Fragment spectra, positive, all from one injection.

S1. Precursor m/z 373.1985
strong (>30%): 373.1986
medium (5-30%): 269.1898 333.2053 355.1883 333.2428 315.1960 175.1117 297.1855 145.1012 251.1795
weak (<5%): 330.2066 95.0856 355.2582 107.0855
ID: Likely formula C20H30O5 ([M+Na]+, ion C20H30NaO5+). Eluted at 204 s.
Peak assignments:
  m/z 95.0856 C7H11+
  m/z 107.0855 C8H11+
  m/z 145.1012 C11H13+
  m/z 175.1117 C12H15O+ (loss of C8H15NaO4)
  m/z 251.1795 C19H23+ (loss of CH7NaO5)
  m/z 297.1855 C20H25O2+ (loss of H5NaO3)
  m/z 315.1960 C20H27O3+ (loss of H3NaO2)
  m/z 355.1883 C20H28NaO4+ (loss of H2O)
  m/z 373.1986 C20H30NaO5+ precursor

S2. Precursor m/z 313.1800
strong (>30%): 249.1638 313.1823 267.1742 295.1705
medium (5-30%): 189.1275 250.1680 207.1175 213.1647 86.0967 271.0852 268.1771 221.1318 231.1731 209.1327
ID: The ion is best explained as C20H25O3+. Eluted at 148 s.
Peak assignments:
  m/z 189.1275 C13H17O+ (loss of C7H8O2)
  m/z 207.1175 C16H15+ (loss of C4H10O3)
  m/z 209.1327 C16H17+ (loss of C4H8O3)
  m/z 213.1647 C16H21+ (loss of C4H4O3)
  m/z 221.1318 C17H17+ (loss of C3H8O3)
  m/z 231.1731 C16H23O+ (loss of C4H2O2)
  m/z 249.1638 C19H21+ (loss of CH2O2 + H2O)
  m/z 267.1742 C19H23O+ (loss of CH2O2)
  m/z 295.1705 C20H23O2+ (loss of H2O)
  m/z 313.1823 C20H25O3+ precursor

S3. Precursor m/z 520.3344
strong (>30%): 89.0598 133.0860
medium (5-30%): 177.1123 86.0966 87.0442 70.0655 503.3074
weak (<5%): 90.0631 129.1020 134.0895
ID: Composition C22H50NO12+; not identified further. Eluted at 142 s.
Peak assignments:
  m/z 87.0442 C4H7O2+
  m/z 89.0598 C4H9O2+
  m/z 133.0860 C6H13O3+
  m/z 177.1123 C8H17O4+
  m/z 503.3074 C22H47O12+ (loss of NH3)

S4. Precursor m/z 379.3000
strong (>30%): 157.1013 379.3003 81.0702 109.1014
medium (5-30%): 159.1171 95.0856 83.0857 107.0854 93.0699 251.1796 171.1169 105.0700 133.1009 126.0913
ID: Composition C27H39O+; not identified further. Likely class: Steroids and steroid derivatives. Eluted at 201 s.
Peak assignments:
  m/z 81.0702 C6H9+
  m/z 83.0857 C6H11+
  m/z 93.0699 C7H9+
  m/z 95.0856 C7H11+
  m/z 105.0700 C8H9+
  m/z 107.0854 C8H11+
  m/z 109.1014 C8H13+
  m/z 133.1009 C10H13+
  m/z 157.1013 C12H13+
  m/z 159.1171 C12H15+
  m/z 171.1169 C13H15+
  m/z 251.1796 C19H23+ (loss of C8H16O)
  m/z 379.3003 C27H39O+ precursor

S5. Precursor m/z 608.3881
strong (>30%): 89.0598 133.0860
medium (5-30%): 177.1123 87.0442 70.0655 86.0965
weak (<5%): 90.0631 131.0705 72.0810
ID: Composition C26H58NO14+; not identified further. Eluted at 152 s.
Peak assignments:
  m/z 87.0442 C4H7O2+
  m/z 89.0598 C4H9O2+
  m/z 131.0705 C6H11O3+
  m/z 133.0860 C6H13O3+
  m/z 177.1123 C8H17O4+

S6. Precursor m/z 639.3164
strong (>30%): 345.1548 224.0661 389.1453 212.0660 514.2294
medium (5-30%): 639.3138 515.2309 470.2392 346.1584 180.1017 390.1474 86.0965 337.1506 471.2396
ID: Unassigned. Eluted at 198 s.

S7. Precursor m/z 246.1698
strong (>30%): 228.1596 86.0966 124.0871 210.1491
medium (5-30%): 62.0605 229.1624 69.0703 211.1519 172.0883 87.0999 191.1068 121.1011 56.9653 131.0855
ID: Composition C12H24NO4+; not identified further. Eluted at 154 s.
Peak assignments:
  m/z 62.0605 C2H8NO+ (loss of C10H16O3)
  m/z 69.0703 C5H9+ (loss of C7H15NO4)
  m/z 86.0966 C5H12N+ (loss of C7H12O4)
  m/z 121.1011 C9H13+ (loss of C3H11NO4)
  m/z 131.0855 C10H11+ (loss of C2H13NO4)
  m/z 210.1491 C12H20NO2+ (loss of 2 H2O)
  m/z 228.1596 C12H22NO3+ (loss of H2O)

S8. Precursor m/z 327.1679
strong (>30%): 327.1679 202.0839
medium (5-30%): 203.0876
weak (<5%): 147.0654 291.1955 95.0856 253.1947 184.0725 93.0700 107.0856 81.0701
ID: Unknown. Eluted at 201 s.

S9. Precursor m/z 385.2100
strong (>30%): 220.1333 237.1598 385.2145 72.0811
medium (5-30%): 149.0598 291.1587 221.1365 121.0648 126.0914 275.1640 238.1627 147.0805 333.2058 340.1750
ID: Composition C22H29N2O4+; not identified further. Eluted at 179 s.
Peak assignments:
  m/z 72.0811 C4H10N+
  m/z 121.0648 C8H9O+
  m/z 126.0914 C7H12NO+
  m/z 147.0805 C10H11O+
  m/z 149.0598 C9H9O2+
  m/z 220.1333 C13H18NO2+ (loss of C9H11NO2)
  m/z 237.1598 C13H21N2O2+ (loss of C9H8O2)
  m/z 275.1640 C17H23O3+ (loss of C5H6N2O)
  m/z 291.1587 C17H23O4+ (loss of C5H6N2)
  m/z 385.2145 C22H29N2O4+ precursor

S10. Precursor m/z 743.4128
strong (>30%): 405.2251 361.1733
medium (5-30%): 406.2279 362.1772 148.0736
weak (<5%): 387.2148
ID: Not annotated. Eluted at 149 s.

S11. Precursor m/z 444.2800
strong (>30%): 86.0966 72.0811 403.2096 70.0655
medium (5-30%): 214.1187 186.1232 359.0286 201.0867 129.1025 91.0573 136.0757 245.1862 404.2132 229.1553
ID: Likely formula C20H37N5O6 ([M+H]+, ion C20H38N5O6+). Eluted at 137 s.
Peak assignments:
  m/z 70.0655 C4H8N+
  m/z 72.0811 C4H10N+
  m/z 86.0966 C5H12N+
  m/z 129.1025 C6H13N2O+
  m/z 136.0757 C8H10NO+
  m/z 186.1232 C8H16N3O2+
  m/z 201.0867 C8H13N2O4+
  m/z 214.1187 C9H16N3O3+
  m/z 229.1553 C11H21N2O3+
  m/z 245.1862 C12H25N2O3+ (loss of C8H13N3O3)

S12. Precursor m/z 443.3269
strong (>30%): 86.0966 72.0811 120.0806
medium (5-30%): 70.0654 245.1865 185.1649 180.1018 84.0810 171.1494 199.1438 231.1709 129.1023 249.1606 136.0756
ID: Likely formula C22H42N4O5 ([M+H]+, ion C22H43N4O5+). Eluted at 163 s.
Peak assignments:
  m/z 70.0654 C4H8N+
  m/z 72.0811 C4H10N+
  m/z 84.0810 C5H10N+
  m/z 86.0966 C5H12N+
  m/z 120.0806 C8H10N+
  m/z 129.1023 C6H13N2O+
  m/z 136.0756 C8H10NO+
  m/z 171.1494 C9H19N2O+
  m/z 180.1018 C10H14NO2+
  m/z 185.1649 C10H21N2O+
  m/z 199.1438 C10H19N2O2+
  m/z 231.1709 C11H23N2O3+
  m/z 245.1865 C12H25N2O3+ (loss of C10H18N2O2)

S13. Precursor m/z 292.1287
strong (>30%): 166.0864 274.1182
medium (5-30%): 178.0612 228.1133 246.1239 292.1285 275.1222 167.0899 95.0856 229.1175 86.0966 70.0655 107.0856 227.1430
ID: Likely formula C14H17N3O4 ([M+H]+, ion C14H18N3O4+). Eluted at 152 s.
Peak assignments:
  m/z 70.0655 C4H8N+
  m/z 86.0966 C5H12N+
  m/z 95.0856 C7H11+ (loss of C7H7N3O4)
  m/z 107.0856 C8H11+ (loss of C6H7N3O4)
  m/z 166.0864 C9H12NO2+ (loss of C5H6N2O2)
  m/z 178.0612 C8H8N3O2+ (loss of C6H10O2)
  m/z 228.1133 C13H14N3O+ (loss of CH2O2 + H2O)
  m/z 246.1239 C13H16N3O2+ (loss of CH2O2)
  m/z 274.1182 C14H16N3O3+ (loss of H2O)
  m/z 292.1285 C14H18N3O4+ precursor

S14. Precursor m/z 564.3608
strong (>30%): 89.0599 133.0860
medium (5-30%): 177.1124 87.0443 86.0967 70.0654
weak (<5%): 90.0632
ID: Composition C24H54NO13+; not identified further. Likely class: Organooxygen compounds. Eluted at 148 s.
Peak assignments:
  m/z 87.0443 C4H7O2+
  m/z 89.0599 C4H9O2+
  m/z 133.0860 C6H13O3+
  m/z 177.1124 C8H17O4+

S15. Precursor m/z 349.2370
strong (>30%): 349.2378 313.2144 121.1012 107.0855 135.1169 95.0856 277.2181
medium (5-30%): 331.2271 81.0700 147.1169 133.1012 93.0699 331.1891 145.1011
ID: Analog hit: cholic acid | CC(CCC(=O)O)C1CCC2C3C(O)CC4CC(O)CCC4(C)C3CC(O)C12C | [M+H-H2O]+ | delta -42.0470 | -C3H6. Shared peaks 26, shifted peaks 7. That gives C21H33O4+. The link is tentative. Eluted at 176 s.
Peak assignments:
  m/z 81.0700 C6H9+
  m/z 93.0699 C7H9+
  m/z 95.0856 C7H11+
  m/z 107.0855 C8H11+
  m/z 121.1012 C9H13+
  m/z 133.1012 C10H13+
  m/z 135.1169 C10H15+
  m/z 145.1011 C11H13+
  m/z 147.1169 C11H15+
  m/z 313.2144 C21H29O2+ (loss of 2 H2O)
  m/z 331.2271 C21H31O3+ (loss of H2O)
  m/z 349.2378 C21H33O4+ precursor

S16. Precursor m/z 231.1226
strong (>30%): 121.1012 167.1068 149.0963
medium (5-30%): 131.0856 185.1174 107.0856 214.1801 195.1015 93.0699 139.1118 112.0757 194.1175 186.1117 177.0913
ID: C11H19O5+ fits the precursor and fragments; [M+H]+ of C11H18O5. Structure not assigned. Eluted at 135 s.
Peak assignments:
  m/z 93.0699 C7H9+ (loss of C4H10O5)
  m/z 107.0856 C8H11+ (loss of C3H8O5)
  m/z 121.1012 C9H13+ (loss of C2H6O5)
  m/z 131.0856 C10H11+ (loss of CH8O5)
  m/z 139.1118 C9H15O+ (loss of C2H4O4)
  m/z 149.0963 C10H13O+ (loss of CH6O4)
  m/z 167.1068 C10H15O2+ (loss of CH2O2 + H2O)
  m/z 177.0913 C11H13O2+ (loss of 3 H2O)
  m/z 185.1174 C10H17O3+ (loss of CH2O2)
  m/z 195.1015 C11H15O3+ (loss of 2 H2O)

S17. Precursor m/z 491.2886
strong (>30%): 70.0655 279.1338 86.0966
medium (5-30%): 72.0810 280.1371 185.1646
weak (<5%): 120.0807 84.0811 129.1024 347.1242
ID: Likely formula C25H38N4O6 ([M+H]+, ion C25H39N4O6+). Eluted at 135 s.
Chance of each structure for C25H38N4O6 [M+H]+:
  CCC(C)C(N)C(=O)NC(C(=O)N1CCCC1C(=O)NC(Cc1ccc(O)cc1)C(=O)O)C(C)C (in silico), p=8%
  CCC(C)C(NC(=O)C(N)C(C)C)C(=O)N1CCCC1C(=O)NC(Cc1ccc(O)cc1)C(=O)O (in silico), p=3%
  other, p=89%
Peak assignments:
  m/z 70.0655 C4H8N+
  m/z 72.0810 C4H10N+
  m/z 84.0811 C5H10N+
  m/z 86.0966 C5H12N+
  m/z 120.0807 C8H10N+
  m/z 129.1024 C6H13N2O+
  m/z 185.1646 C10H21N2O+
  m/z 279.1338 C14H19N2O4+
  m/z 347.1242 C17H19N2O6+ (loss of C8H20N2)

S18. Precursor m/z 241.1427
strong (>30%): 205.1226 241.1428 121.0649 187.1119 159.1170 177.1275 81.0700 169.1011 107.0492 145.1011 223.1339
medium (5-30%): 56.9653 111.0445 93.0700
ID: Composition C13H21O4+; not identified further. Eluted at 150 s.
Peak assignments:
  m/z 81.0700 C6H9+ (loss of C7H12O4)
  m/z 93.0700 C7H9+ (loss of C6H12O4)
  m/z 107.0492 C7H7O+ (loss of C6H14O3)
  m/z 111.0445 C6H7O2+ (loss of C7H14O2)
  m/z 121.0649 C8H9O+ (loss of C5H12O3)
  m/z 145.1011 C11H13+ (loss of C2H8O4)
  m/z 159.1170 C12H15+ (loss of CH6O4)
  m/z 169.1011 C13H13+ (loss of H8O4)
  m/z 177.1275 C12H17O+ (loss of CH2O2 + H2O)
  m/z 187.1119 C13H15O+ (loss of 3 H2O)
  m/z 205.1226 C13H17O2+ (loss of 2 H2O)
  m/z 223.1339 C13H19O3+ (loss of H2O)
  m/z 241.1428 C13H21O4+ precursor

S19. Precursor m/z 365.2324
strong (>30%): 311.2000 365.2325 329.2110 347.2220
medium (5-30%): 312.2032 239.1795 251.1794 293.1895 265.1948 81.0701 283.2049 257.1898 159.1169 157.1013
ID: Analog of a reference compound (CC(CCC(=O)O)C1CCC2C3C(=O)C(O)C4CC(O)CCC4(C)C3CCC12C); mass difference -42.0470, -C3H6. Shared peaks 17, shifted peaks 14. That gives C21H32O5 ([M+H]+). Treat the relationship as a lead only. Eluted at 151 s.
Peak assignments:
  m/z 81.0701 C6H9+
  m/z 157.1013 C12H13+
  m/z 159.1169 C12H15+
  m/z 239.1795 C18H23+ (loss of C3H10O5)
  m/z 251.1794 C19H23+ (loss of C2H10O5)
  m/z 265.1948 C20H25+ (loss of CH8O5)
  m/z 293.1895 C21H25O+ (loss of H8O4)
  m/z 311.2000 C21H27O2+ (loss of 3 H2O)
  m/z 329.2110 C21H29O3+ (loss of 2 H2O)
  m/z 347.2220 C21H31O4+ (loss of H2O)
  m/z 365.2325 C21H33O5+ precursor

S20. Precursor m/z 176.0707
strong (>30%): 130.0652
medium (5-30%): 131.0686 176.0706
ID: Likely formula C10H9NO2 ([M+H]+, ion C10H10NO2+). Eluted at 165 s.
Chance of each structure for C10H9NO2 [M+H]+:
  Indole-3-acetic acid, O=C(O)Cc1c[nH]c2ccccc12, p=22%
  other, p=78%
Peak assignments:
  m/z 130.0652 C9H8N+ (loss of CH2O2)
  m/z 176.0706 C10H10NO2+ precursor

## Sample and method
Organism: Rattus norvegicus
Acquired on: Q Exactive
Study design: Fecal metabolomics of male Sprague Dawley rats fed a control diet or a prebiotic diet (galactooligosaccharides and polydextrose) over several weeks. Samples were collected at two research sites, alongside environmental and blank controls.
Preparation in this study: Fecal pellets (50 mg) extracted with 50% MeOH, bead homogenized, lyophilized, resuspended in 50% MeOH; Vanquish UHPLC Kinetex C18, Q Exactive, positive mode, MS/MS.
This injection: material: feces
Project: ONR RatStudy
